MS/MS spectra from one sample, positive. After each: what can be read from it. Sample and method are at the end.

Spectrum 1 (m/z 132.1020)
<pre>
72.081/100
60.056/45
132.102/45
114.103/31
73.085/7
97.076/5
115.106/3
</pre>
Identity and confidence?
The ion is C6H14NO2+. It comes off at 67 s.
Assigned peaks: 72.081 C4H10N+ (loss of C2H4O2); 132.102 C6H14NO2+ (precursor)

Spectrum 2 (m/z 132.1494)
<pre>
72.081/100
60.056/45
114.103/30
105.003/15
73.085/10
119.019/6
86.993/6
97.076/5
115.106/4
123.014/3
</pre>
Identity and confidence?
Ion C6H18N3+, likely [M+H]+ of C6H17N3; structure open. Class: Organonitrogen compounds. It comes off at 63 s.
Assigned peaks: 72.081 C4H10N+ (loss of C2H8N2)

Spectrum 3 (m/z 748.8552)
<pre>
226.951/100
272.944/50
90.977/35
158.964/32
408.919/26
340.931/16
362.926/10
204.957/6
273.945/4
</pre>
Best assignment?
Unassigned. It comes off at 65 s.

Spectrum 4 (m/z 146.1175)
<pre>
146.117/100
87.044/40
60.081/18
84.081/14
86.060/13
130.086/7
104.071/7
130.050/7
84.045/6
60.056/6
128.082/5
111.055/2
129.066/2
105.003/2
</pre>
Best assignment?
The ion is C7H16NO2+. It comes off at 68 s.
Assigned peaks: 60.081 C3H10N+ (loss of C4H6O2); 84.045 C4H6NO+ (loss of C3H10O); 84.081 C5H10N+ (loss of C2H6O2); 86.060 C4H8NO+ (loss of C3H8O); 87.044 C4H7O2+ (loss of C3H9N); 104.071 C4H10NO2+ (loss of C3H6); 130.086 C6H12NO2+ (loss of CH4); 146.117 C7H16NO2+ (precursor)

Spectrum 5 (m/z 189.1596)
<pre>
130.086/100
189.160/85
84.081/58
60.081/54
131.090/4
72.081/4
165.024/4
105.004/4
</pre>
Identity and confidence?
Putatively Nepsilon,nepsilon,nepsilon-trimethyllysine (C9H20N2O2, [M+H]+): C[N+](C)(C)CCCCC(N)C(=O)[O-]. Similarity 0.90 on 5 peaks. It comes off at 66 s.
Assigned peaks: 60.081 C3H10N+ protonated trimethylamine; 84.081 C5H10N+ (loss of C4H11NO2); 130.086 C6H12NO2+ (loss of C3H9N); 189.160 C9H21N2O2+ (precursor)

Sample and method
Source: Pavona decussata
Mass spectrometer: ThermoTM Q-ExactiveTM mass spectrometer
Preparation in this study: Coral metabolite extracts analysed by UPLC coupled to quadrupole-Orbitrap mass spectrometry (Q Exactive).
Material: coral
Project: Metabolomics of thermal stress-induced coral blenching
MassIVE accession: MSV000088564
